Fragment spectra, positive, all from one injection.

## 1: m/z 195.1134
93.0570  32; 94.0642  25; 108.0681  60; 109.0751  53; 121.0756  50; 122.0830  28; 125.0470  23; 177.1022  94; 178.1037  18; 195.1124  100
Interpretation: Ion C10H15N2O2+, likely [M+H]+ of C10H14N2O2; structure open. Class: Carboxylic acids and derivatives. RT = 1.8 min.
Annotated peaks: m/z 195.1124 C10H15N2O2+ (precursor) | m/z 177.1022 C10H13N2O+ (loss of H2O) | m/z 125.0470 C6H7NO2+• | m/z 122.0830 C7H10N2+• | m/z 121.0756 C7H9N2+ (loss of C3H6O2) | m/z 109.0751 C6H9N2+ (loss of C4H6O2) | m/z 108.0681 C6H8N2+• | m/z 94.0642 C6H8N+ (loss of C4H7NO2) | m/z 93.0570 C6H7N+•

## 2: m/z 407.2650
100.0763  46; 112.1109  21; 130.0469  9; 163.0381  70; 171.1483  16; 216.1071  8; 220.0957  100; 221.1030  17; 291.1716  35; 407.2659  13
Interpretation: Ion C21H35N4O4+, likely [M+H]+ of C21H34N4O4; structure open. RT = 1.6 min.
Annotated peaks: m/z 407.2659 C21H35N4O4+ (precursor) | m/z 291.1716 C16H23N2O3+ (loss of C5H12N2O) | m/z 221.1030 C10H13N4O2+ (loss of C11H22O2) | m/z 220.0957 C12H14NO3+ (loss of C9H21N3O) | m/z 171.1483 C9H19N2O+ | m/z 163.0381 C9H7O3+ | m/z 112.1109 C7H14N+ | m/z 100.0763 C5H10NO+

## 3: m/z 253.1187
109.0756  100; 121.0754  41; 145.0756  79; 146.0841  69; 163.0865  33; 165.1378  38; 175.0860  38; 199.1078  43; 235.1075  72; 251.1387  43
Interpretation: Ion formula probably C12H17N2O4+. RT = 0.7 min.
Annotated peaks: m/z 235.1075 C12H15N2O3+ (loss of H2O) | m/z 199.1078 C9H15N2O3+ (loss of C3H2O) | m/z 175.0860 C10H11N2O+ (loss of C2H6O3) | m/z 165.1378 C10H17N2+ (loss of C2O4) | m/z 163.0865 C9H11N2O+ (loss of C3H6O3) | m/z 146.0841 C9H10N2+• | m/z 145.0756 C9H9N2+ (loss of C3H8O4) | m/z 121.0754 C7H9N2+ (loss of C5H8O4) | m/z 109.0756 C6H9N2+ (loss of C6H8O4)

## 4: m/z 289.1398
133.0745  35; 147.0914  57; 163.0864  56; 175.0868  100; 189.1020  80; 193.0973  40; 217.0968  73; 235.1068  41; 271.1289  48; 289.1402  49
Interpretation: Ion C12H21N2O6+, likely [M+H]+ of C12H20N2O6; structure open. Class: Diazines. RT = 0.6 min.
Annotated peaks: m/z 289.1402 C12H21N2O6+ (precursor) | m/z 271.1289 C12H19N2O5+ (loss of H2O) | m/z 235.1068 C12H15N2O3+ (loss of 3 H2O) | m/z 217.0968 C12H13N2O2+ (loss of H8O4) | m/z 193.0973 C10H13N2O2+ (loss of C2H8O4) | m/z 189.1020 C11H13N2O+ (loss of CH8O5) | m/z 175.0868 C10H11N2O+ (loss of C2H10O5) | m/z 163.0864 C9H11N2O+ (loss of C3H10O5) | m/z 147.0914 C9H11N2+ (loss of C3H10O6)
Structure candidates for C12H20N2O6 [M+H]+, most likely first: 4-[6-(2,3,4-trihydroxybutyl)pyrazin-2-yl]butane-1,2,3-triol, OCC(O)C(O)Cc1cncc(CC(O)C(O)CO)n1: 0.09 | 4-[5-(2,3,4-trihydroxybutyl)pyrazin-2-yl]butane-1,2,3-triol, OCC(O)C(O)Cc1cnc(CC(O)C(O)CO)cn1 (in silico): 0.06 | none of these: 0.85

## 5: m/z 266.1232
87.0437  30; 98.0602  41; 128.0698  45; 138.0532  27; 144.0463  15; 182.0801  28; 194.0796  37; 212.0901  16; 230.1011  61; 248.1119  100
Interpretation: Ion C10H20NO7+, likely [M+H]+ of C10H19NO7; structure open. Class: Carboxylic acids and derivatives. RT = 0.3 min.
Annotated peaks: m/z 248.1119 C10H18NO6+ (loss of H2O) | m/z 230.1011 C10H16NO5+ (loss of 2 H2O) | m/z 212.0901 C10H14NO4+ (loss of 3 H2O) | m/z 194.0796 C10H12NO3+ (loss of H8O4) | m/z 182.0801 C9H12NO3+ (loss of CH8O4) | m/z 128.0698 C6H10NO2+ (loss of C4H10O5) | m/z 98.0602 C5H8NO+ (loss of C5H12O6) | m/z 87.0437 C4H7O2+ (loss of C6H13NO5)
Structure candidates for C10H19NO7 [M+H]+, most likely first: 1-[(3-carboxypropyl)amino]-1-deoxy-fructofuranose, O=C(O)CCCNCC1(O)OC(CO)C(O)C1O: 0.29 | O=C(O)CCCNCC1(O)OCC(O)C(O)C1O: 0.09 | O=C(O)CCCNC1C(O)OC(CO)C(O)C1O: 0.06 | O=C(O)CCCNCC(=O)C(O)C(O)C(O)CO: 0.04 | O=C(O)CCCNCC1OC(O)(CO)C(O)C1O: 0.03 | none of these: 0.49

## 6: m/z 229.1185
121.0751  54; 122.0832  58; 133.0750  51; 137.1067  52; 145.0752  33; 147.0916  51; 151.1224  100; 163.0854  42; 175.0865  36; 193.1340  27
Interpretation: Ion C10H17N2O4+, likely [M+H]+ of C10H16N2O4; structure open. Class: Diazines. RT = 0.8 min.
Annotated peaks: m/z 175.0865 C10H11N2O+ (loss of 3 H2O) | m/z 163.0854 C9H11N2O+ (loss of CH6O3) | m/z 151.1224 C9H15N2+ (loss of CH2O4) | m/z 147.0916 C9H11N2+ (loss of CH6O4) | m/z 145.0752 C9H9N2+ (loss of CH8O4) | m/z 137.1067 C8H13N2+ (loss of C2H4O4) | m/z 133.0750 C8H9N2+ (loss of C2H8O4) | m/z 122.0832 C7H10N2+• | m/z 121.0751 C7H9N2+ (loss of C3H8O4)
Structure candidates for C10H16N2O4 [M+H]+, most likely first: 1-(5,6-dimethylpyrazin-2-yl)butane-1,2,3,4-tetrol, Cc1ncc(C(O)C(O)C(O)CO)nc1C: 0.11 | 1-(5-ethylpyrazin-2-yl)butane-1,2,3,4-tetrol, CCc1cnc(C(O)C(O)C(O)CO)cn1: 0.05 | none of these: 0.84

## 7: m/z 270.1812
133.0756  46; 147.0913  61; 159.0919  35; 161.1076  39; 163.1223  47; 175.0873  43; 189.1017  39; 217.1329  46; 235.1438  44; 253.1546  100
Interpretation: Ion C13H24N3O3+, likely [M+H]+ of C13H23N3O3; structure open. Class: Diazines. RT = 1.0 min.
Annotated peaks: m/z 253.1546 C13H21N2O3+ (loss of NH3) | m/z 235.1438 C13H19N2O2+ (loss of H2O + NH3) | m/z 217.1329 C13H17N2O+ (loss of 2 H2O + NH3) | m/z 189.1017 C11H13N2O+ (loss of C2H11NO2) | m/z 175.0873 C10H11N2O+ (loss of C3H13NO2) | m/z 163.1223 C10H15N2+ (loss of C3H9NO3) | m/z 161.1076 C10H13N2+ (loss of C3H11NO3) | m/z 159.0919 C10H11N2+ (loss of C3H13NO3) | m/z 147.0913 C9H11N2+ (loss of C4H13NO3) | m/z 133.0756 C8H9N2+ (loss of C5H15NO3)

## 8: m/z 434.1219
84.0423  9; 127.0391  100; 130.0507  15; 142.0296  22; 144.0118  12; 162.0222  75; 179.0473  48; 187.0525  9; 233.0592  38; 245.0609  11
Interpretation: Ion C16H24N3O9S+, likely [M+H]+ of C16H23N3O9S; structure open. Class: Carboxylic acids and derivatives. RT = 1.3 min.
Annotated peaks: m/z 187.0525 C7H11N2O2S+ | m/z 179.0473 C5H11N2O3S+ | m/z 162.0222 C5H8NO3S+ | m/z 144.0118 C5H6NO2S+ | m/z 130.0507 C5H8NO3+ | m/z 127.0391 C6H7O3+

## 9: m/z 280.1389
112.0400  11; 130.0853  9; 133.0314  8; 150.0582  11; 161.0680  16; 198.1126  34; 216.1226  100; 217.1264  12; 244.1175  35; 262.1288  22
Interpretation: Ion C11H22NO7+, likely [M+H]+ of C11H21NO7; structure open. Class: Carboxylic acids and derivatives. RT = 0.4 min.
Annotated peaks: m/z 262.1288 C11H20NO6+ (loss of H2O) | m/z 244.1175 C11H18NO5+ (loss of 2 H2O) | m/z 216.1226 C10H18NO4+ (loss of CH2O2 + H2O) | m/z 198.1126 C10H16NO3+ (loss of CH6O4) | m/z 130.0853 C6H12NO2+ (loss of C5H10O5) | m/z 112.0400 C5H6NO2+ (loss of C6H16O5)
Structure candidates for C11H21NO7 [M+H]+, most likely first: CC(C)C(NCC(=O)C(O)C(O)C(O)CO)C(=O)O: 0.22 | N-(1-Deoxy-1-fructosyl)valine, CC(C)C(NCC1(O)OC(CO)C(O)C1O)C(=O)O: 0.20 | N-(1-deoxy-fructopyranos-1-yl)-valine betaine, CC(C)C(NCC1(O)OCC(O)C(O)C1O)C(=O)O: 0.19 | CC(C)C(NC(C=O)C(O)C(O)C(O)CO)C(=O)O: 0.08 | none of these: 0.31

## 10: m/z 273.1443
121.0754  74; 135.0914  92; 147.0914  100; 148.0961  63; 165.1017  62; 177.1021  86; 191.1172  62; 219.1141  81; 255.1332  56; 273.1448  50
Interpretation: Ion C12H21N2O5+, likely [M+H]+ of C12H20N2O5; structure open. Class: Diazines. RT = 1.1 min.
Annotated peaks: m/z 273.1448 C12H21N2O5+ (precursor) | m/z 255.1332 C12H19N2O4+ (loss of H2O) | m/z 219.1141 C12H15N2O2+ (loss of 3 H2O) | m/z 191.1172 C11H15N2O+ (loss of CH6O4) | m/z 177.1021 C10H13N2O+ (loss of C2H8O4) | m/z 165.1017 C9H13N2O+ (loss of C3H8O4) | m/z 148.0961 C6H14NO3+ (loss of C6H7NO2) | m/z 147.0914 C9H11N2+ (loss of C3H10O5) | m/z 135.0914 C8H11N2+ (loss of C4H10O5) | m/z 121.0754 C7H9N2+ (loss of C5H12O5)
Structure candidates for C12H20N2O5 [M+H]+, most likely first: 4-[5-(3,4-dihydroxybutyl)pyrazin-2-yl]butane-1,2,3-triol, OCC(O)CCc1cnc(CC(O)C(O)CO)cn1: 0.18 | none of these: 0.82

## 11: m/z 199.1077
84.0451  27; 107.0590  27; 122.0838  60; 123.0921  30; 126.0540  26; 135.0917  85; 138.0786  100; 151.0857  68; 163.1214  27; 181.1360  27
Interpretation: Ion C9H15N2O3+, likely [M+H]+ of C9H14N2O3; structure open. RT = 0.7 min.
Annotated peaks: m/z 151.0857 C8H11N2O+ (loss of CH4O2) | m/z 138.0786 C7H10N2O+• | m/z 135.0917 C8H11N2+ (loss of CH2O2 + H2O) | m/z 126.0540 C6H8NO2+ (loss of C3H7NO) | m/z 123.0921 C7H11N2+ (loss of C2H4O3) | m/z 122.0838 C7H10N2+• | m/z 84.0451 C4H6NO+ (loss of C5H9NO2)

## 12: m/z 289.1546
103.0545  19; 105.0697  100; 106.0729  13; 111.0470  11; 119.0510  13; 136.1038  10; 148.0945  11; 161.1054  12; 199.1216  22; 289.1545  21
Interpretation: Ion C16H21N2O3+, likely [M+H]+ of C16H20N2O3; structure open. RT = 1.6 min.
Annotated peaks: m/z 289.1545 C16H21N2O3+ (precursor) | m/z 199.1216 C13H15N2+ (loss of C3H6O3) | m/z 105.0697 C8H9+ (loss of C8H12N2O3) | m/z 103.0545 C8H7+ (loss of C8H14N2O3)

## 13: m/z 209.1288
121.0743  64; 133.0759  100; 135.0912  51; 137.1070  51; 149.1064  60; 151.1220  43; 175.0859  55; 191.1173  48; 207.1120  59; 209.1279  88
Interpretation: Ion formula C11H17N2O2+; adduct and structure open. RT = 0.7 min.
Annotated peaks: m/z 209.1279 C11H17N2O2+ (precursor) | m/z 191.1173 C11H15N2O+ (loss of H2O) | m/z 175.0859 C10H11N2O+ (loss of CH6O) | m/z 151.1220 C9H15N2+ (loss of C2H2O2) | m/z 149.1064 C9H13N2+ (loss of C2H4O2) | m/z 137.1070 C8H13N2+ (loss of C3H4O2) | m/z 135.0912 C8H11N2+ (loss of C3H6O2) | m/z 133.0759 C8H9N2+ (loss of C3H8O2)

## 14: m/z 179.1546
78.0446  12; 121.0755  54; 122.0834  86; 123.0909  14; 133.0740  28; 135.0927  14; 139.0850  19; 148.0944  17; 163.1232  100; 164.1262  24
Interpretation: Ion C11H19N2+, likely [M+H]+ of C11H18N2; structure open. RT = 1.9 min.
Annotated peaks: m/z 163.1232 C10H15N2+ (loss of CH4) | m/z 135.0927 C8H11N2+ (loss of C3H8) | m/z 123.0909 C7H11N2+ (loss of C4H8) | m/z 122.0834 C7H10N2+• | m/z 121.0755 C7H9N2+ (loss of C4H10)
Structure candidates for C11H18N2 [M+H]+, most likely first: Cc1cnc(C)c(CCC(C)C)n1: 0.29 | 5-methyl-2,3-dipropylpyrazine, CCCc1ncc(C)nc1CCC: 0.12 | 2,5-Dimethyl-3-(2-methylbutyl)pyrazine, CCC(C)Cc1nc(C)cnc1C: 0.06 | none of these: 0.53

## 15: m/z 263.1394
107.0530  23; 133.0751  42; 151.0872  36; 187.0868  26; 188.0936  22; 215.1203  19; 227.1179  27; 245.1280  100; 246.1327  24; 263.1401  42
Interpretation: Ion C14H19N2O3+, likely [M+H]+ of C14H18N2O3; structure open. RT = 1.2 min.
Annotated peaks: m/z 263.1401 C14H19N2O3+ (precursor) | m/z 245.1280 C14H17N2O2+ (loss of H2O) | m/z 227.1179 C14H15N2O+ (loss of 2 H2O) | m/z 188.0936 C11H12N2O+• | m/z 187.0868 C11H11N2O+ (loss of C3H8O2) | m/z 151.0872 C8H11N2O+ (loss of C6H8O2) | m/z 133.0751 C8H9N2+ (loss of C6H10O3)

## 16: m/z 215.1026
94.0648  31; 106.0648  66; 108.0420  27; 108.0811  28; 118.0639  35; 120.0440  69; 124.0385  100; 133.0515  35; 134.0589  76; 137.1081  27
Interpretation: Ion C9H15N2O4+, likely [M+H]+ of C9H14N2O4; structure open. RT = 0.5 min.
Annotated peaks: m/z 137.1081 C8H13N2+ (loss of CH2O4) | m/z 134.0589 C8H8NO+ (loss of CH7NO3) | m/z 133.0515 C8H7NO+• | m/z 124.0385 C6H6NO2+ (loss of C3H9NO2) | m/z 120.0440 C7H6NO+ (loss of C2H9NO3) | m/z 118.0639 C8H8N+ (loss of CH7NO4) | m/z 108.0811 C7H10N+ (loss of C2H5NO4) | m/z 106.0648 C7H8N+ (loss of C2H7NO4) | m/z 94.0648 C6H8N+ (loss of C3H7NO4)

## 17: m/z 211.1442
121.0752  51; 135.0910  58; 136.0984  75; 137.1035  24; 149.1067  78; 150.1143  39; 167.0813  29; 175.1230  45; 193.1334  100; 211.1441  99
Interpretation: Ion formula C11H19N2O2+; adduct and structure open. RT = 0.8 min.
Annotated peaks: m/z 211.1441 C11H19N2O2+ (precursor) | m/z 193.1334 C11H17N2O+ (loss of H2O) | m/z 175.1230 C11H15N2+ (loss of 2 H2O) | m/z 167.0813 C8H11N2O2+ (loss of C3H8) | m/z 150.1143 C9H14N2+• | m/z 149.1067 C9H13N2+ (loss of C2H6O2) | m/z 136.0984 C8H12N2+• | m/z 135.0910 C8H11N2+ (loss of C3H8O2) | m/z 121.0752 C7H9N2+ (loss of C4H10O2)

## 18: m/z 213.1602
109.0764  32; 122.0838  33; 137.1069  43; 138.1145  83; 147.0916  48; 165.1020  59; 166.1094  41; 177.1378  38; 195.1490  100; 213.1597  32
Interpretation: Ion formula C11H21N2O2+; adduct and structure open. Class: Azoles. RT = 1.4 min.
Annotated peaks: m/z 213.1597 C11H21N2O2+ (precursor) | m/z 195.1490 C11H19N2O+ (loss of H2O) | m/z 177.1378 C11H17N2+ (loss of 2 H2O) | m/z 166.1094 C9H14N2O+• | m/z 165.1020 C9H13N2O+ (loss of C2H8O) | m/z 147.0916 C9H11N2+ (loss of C2H10O2) | m/z 137.1069 C8H13N2+ (loss of C3H8O2) | m/z 122.0838 C7H10N2+• | m/z 109.0764 C6H9N2+ (loss of C5H12O2)

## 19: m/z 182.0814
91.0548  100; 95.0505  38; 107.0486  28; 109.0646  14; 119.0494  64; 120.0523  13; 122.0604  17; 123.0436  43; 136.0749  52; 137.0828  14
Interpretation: Tentative: Tyrosine (C9H11NO3, [M+H]+), NC(Cc1ccc(O)cc1)C(=O)O, or a close isomer. Belongs to Organic acids and derivatives / Carboxylic acids and derivatives. RT = 0.4 min.
Annotated peaks: m/z 136.0749 C8H10NO+ (loss of CH2O2) | m/z 123.0436 C7H7O2+ (loss of C2H5NO) | m/z 119.0494 C8H7O+ (loss of CH5NO2) | m/z 109.0646 C7H9O+ (loss of C2H3NO2) | m/z 107.0486 C7H7O+ (loss of C2H5NO2) | m/z 91.0548 C7H7+ (loss of C2H5NO3)

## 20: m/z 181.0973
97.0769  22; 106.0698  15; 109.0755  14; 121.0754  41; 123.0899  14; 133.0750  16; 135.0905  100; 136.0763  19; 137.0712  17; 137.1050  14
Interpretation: Ion formula C9H13N2O2+; adduct and structure open. RT = 1.0 min.
Annotated peaks: m/z 137.0712 C7H9N2O+ (loss of C2H4O) | m/z 136.0763 C8H10NO+ (loss of CH3NO) | m/z 135.0905 C8H11N2+ (loss of CH2O2) | m/z 133.0750 C8H9N2+ (loss of CH4O2) | m/z 121.0754 C7H9N2+ (loss of C2H4O2) | m/z 109.0755 C6H9N2+ (loss of C3H4O2) | m/z 97.0769 C5H9N2+ (loss of C4H4O2)

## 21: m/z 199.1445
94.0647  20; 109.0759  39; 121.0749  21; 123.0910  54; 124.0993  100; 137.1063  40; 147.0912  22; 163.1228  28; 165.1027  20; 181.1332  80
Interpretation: Ion formula C10H19N2O2+; adduct and structure open. RT = 0.8 min.
Annotated peaks: m/z 181.1332 C10H17N2O+ (loss of H2O) | m/z 165.1027 C9H13N2O+ (loss of CH6O) | m/z 163.1228 C10H15N2+ (loss of 2 H2O) | m/z 147.0912 C9H11N2+ (loss of CH8O2) | m/z 137.1063 C8H13N2+ (loss of C2H6O2) | m/z 123.0910 C7H11N2+ (loss of C3H8O2) | m/z 121.0749 C7H9N2+ (loss of C3H10O2) | m/z 109.0759 C6H9N2+ (loss of C4H10O2) | m/z 94.0647 C6H8N+ (loss of C4H11NO2)

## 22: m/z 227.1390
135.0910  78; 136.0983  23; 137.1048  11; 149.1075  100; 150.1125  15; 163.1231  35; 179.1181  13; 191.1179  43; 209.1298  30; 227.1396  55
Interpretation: Ion C11H19N2O3+, likely [M+H]+ of C11H18N2O3; structure open. RT = 0.6 min.
Annotated peaks: m/z 227.1396 C11H19N2O3+ (precursor) | m/z 209.1298 C11H17N2O2+ (loss of H2O) | m/z 191.1179 C11H15N2O+ (loss of 2 H2O) | m/z 179.1181 C10H15N2O+ (loss of CH4O2) | m/z 163.1231 C10H15N2+ (loss of CH2O2 + H2O) | m/z 149.1075 C9H13N2+ (loss of C2H6O3) | m/z 136.0983 C8H12N2+• | m/z 135.0910 C8H11N2+ (loss of C3H8O3)

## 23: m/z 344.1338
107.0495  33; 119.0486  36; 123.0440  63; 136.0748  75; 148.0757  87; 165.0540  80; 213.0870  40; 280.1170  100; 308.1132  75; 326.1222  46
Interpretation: Ion formula C15H22NO8+; adduct and structure open. Class: Carboxylic acids and derivatives. RT = 0.5 min.
Annotated peaks: m/z 326.1222 C15H20NO7+ (loss of H2O) | m/z 308.1132 C15H18NO6+ (loss of 2 H2O) | m/z 280.1170 C14H18NO5+ (loss of CH2O2 + H2O) | m/z 165.0540 C9H9O3+ (loss of C6H13NO5) | m/z 148.0757 C9H10NO+ (loss of C6H12O7) | m/z 136.0748 C8H10NO+ | m/z 123.0440 C7H7O2+ | m/z 119.0486 C8H7O+ | m/z 107.0495 C7H7O+

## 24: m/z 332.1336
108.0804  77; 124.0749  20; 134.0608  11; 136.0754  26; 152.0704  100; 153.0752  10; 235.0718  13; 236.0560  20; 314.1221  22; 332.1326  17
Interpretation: Ion C14H22NO8+, likely [M+H]+ of C14H21NO8; structure open. RT = 0.6 min.
Annotated peaks: m/z 332.1326 C14H22NO8+ (precursor) | m/z 314.1221 C14H20NO7+ (loss of H2O) | m/z 236.0560 C11H10NO5+ (loss of C3H12O3) | m/z 152.0704 C8H10NO2+ (loss of C6H12O6) | m/z 136.0754 C8H10NO+ (loss of C6H12O7) | m/z 134.0608 C8H8NO+ (loss of C6H14O7) | m/z 124.0749 C7H10NO+ | m/z 108.0804 C7H10N+
Structure candidates for C14H21NO8 [M+H]+, most likely first: Cc1ncc(COCC2OC(O)C(O)C(O)C2O)c(CO)c1O: 0.07 | Pyridoxine + O-Hex, Cc1ncc(COC2OC(CO)C(O)C(O)C2O)c(CO)c1O: 0.04 | none of these: 0.89

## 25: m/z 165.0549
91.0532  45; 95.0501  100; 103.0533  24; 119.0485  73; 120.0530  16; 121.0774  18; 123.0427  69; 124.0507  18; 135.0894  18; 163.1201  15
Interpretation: Ion formula C9H9O3+; adduct and structure open. RT = 0.5 min.
Annotated peaks: m/z 124.0507 C7H8O2+• | m/z 119.0485 C8H7O+ (loss of CH2O2) | m/z 103.0533 C8H7+ (loss of CH2O3) | m/z 95.0501 C6H7O+ (loss of C3H2O2) | m/z 91.0532 C7H7+ (loss of C2H2O3)

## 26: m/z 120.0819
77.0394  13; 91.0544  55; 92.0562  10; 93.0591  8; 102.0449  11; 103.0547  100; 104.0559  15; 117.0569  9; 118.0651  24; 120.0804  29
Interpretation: Ion formula C8H10N+; adduct and structure open. RT = 0.9 min.
Annotated peaks: m/z 120.0804 C8H10N+ (precursor) | m/z 103.0547 C8H7+ (loss of NH3) | m/z 91.0544 C7H7+ (loss of CH3N) | m/z 77.0394 C6H5+ (loss of C2H5N)

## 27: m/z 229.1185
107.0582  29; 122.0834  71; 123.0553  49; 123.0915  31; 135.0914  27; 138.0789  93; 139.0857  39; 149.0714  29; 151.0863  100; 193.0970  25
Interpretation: Ion C10H17N2O4+, likely [M+H]+ of C10H16N2O4; structure open. Class: Diazines. RT = 1.2 min.
Annotated peaks: m/z 193.0970 C10H13N2O2+ (loss of 2 H2O) | m/z 151.0863 C8H11N2O+ (loss of C2H6O3) | m/z 149.0714 C8H9N2O+ (loss of C2H8O3) | m/z 139.0857 C7H11N2O+ (loss of C3H6O3) | m/z 138.0789 C7H10N2O+• | m/z 135.0914 C8H11N2+ (loss of C2H6O4) | m/z 123.0915 C7H11N2+ (loss of C3H6O4) | m/z 123.0553 C6H7N2O+ (loss of C4H10O3) | m/z 122.0834 C7H10N2+•
Structure candidates for C10H16N2O4 [M+H]+, most likely first: 1-(5-ethylpyrazin-2-yl)butane-1,2,3,4-tetrol, CCc1cnc(C(O)C(O)C(O)CO)cn1: 0.18 | 1-(6-ethylpyrazin-2-yl)butane-1,2,3,4-tetrol, CCc1cncc(C(O)C(O)C(O)CO)n1: 0.14 | 1-(5,6-dimethylpyrazin-2-yl)butane-1,2,3,4-tetrol, Cc1ncc(C(O)C(O)C(O)CO)nc1C: 0.04 | none of these: 0.64

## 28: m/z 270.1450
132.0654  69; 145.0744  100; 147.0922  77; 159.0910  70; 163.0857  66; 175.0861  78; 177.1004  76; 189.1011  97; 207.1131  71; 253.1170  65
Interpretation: Ion formula C12H20N3O4+; adduct and structure open. RT = 1.3 min.
Annotated peaks: m/z 253.1170 C12H17N2O4+ (loss of NH3) | m/z 207.1131 C11H15N2O2+ (loss of CH5NO2) | m/z 189.1011 C11H13N2O+ (loss of CH7NO3) | m/z 175.0861 C10H11N2O+ (loss of C2H9NO3) | m/z 163.0857 C9H11N2O+ (loss of C3H9NO3) | m/z 159.0910 C10H11N2+ (loss of C2H9NO4) | m/z 147.0922 C9H11N2+ (loss of C3H9NO4) | m/z 132.0654 C5H10NO3+ (loss of C7H10N2O)

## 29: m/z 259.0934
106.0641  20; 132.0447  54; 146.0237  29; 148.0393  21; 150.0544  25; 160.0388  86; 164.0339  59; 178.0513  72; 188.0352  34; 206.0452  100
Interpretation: Ion formula C10H15N2O6+; adduct and structure open. RT = 1.2 min.
Annotated peaks: m/z 206.0452 C10H8NO4+ (loss of 2 H2O + NH3) | m/z 188.0352 C10H6NO3+ (loss of H9NO3) | m/z 164.0339 C8H6NO3+ (loss of C2H9NO3) | m/z 160.0388 C9H6NO2+ (loss of CH9NO4) | m/z 150.0544 C8H8NO2+ (loss of C2H7NO4) | m/z 148.0393 C8H6NO2+ (loss of C2H9NO4) | m/z 132.0447 C8H6NO+ (loss of C2H9NO5) | m/z 106.0641 C7H8N+ (loss of C3H7NO6)

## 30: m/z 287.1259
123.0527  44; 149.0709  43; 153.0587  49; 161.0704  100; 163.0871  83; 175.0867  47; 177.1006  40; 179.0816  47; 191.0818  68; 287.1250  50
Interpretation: Ion C12H19N2O6+, likely [M+H]+ of C12H18N2O6; structure open. Class: Diazines. RT = 0.8 min.
Annotated peaks: m/z 287.1250 C12H19N2O6+ (precursor) | m/z 191.0818 C10H11N2O2+ (loss of C2H8O4) | m/z 179.0816 C9H11N2O2+ (loss of C3H8O4) | m/z 175.0867 C10H11N2O+ (loss of C2H8O5) | m/z 163.0871 C9H11N2O+ (loss of C3H8O5) | m/z 161.0704 C9H9N2O+ (loss of C3H10O5) | m/z 149.0709 C8H9N2O+ (loss of C4H10O5)
Structure candidates, most likely first: OCC(O)C=Cc1cnc(C(O)C(O)C(O)CO)cn1 as [M+H]+: 0.11 | Deoxyfructosazine, OCC(O)C(O)Cc1cnc(C(O)C(O)C(O)CO)cn1 as [M+H-H2O]+: 0.07 | OCC(O)C(O)C(O)c1cnc(CC=CC(O)O)cn1 as [M+H]+: 0.06 | OC=CC(O)Cc1cnc(C(O)C(O)C(O)CO)cn1 as [M+H]+: 0.04 | none of these: 0.72

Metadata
Organism or sample type: Solanum tuberosum
Instrument: maXis Impact
Treatment: Fries
Method: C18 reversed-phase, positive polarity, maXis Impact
Strain: All Red
Flesh color: Red
Material: potato tuber
Study: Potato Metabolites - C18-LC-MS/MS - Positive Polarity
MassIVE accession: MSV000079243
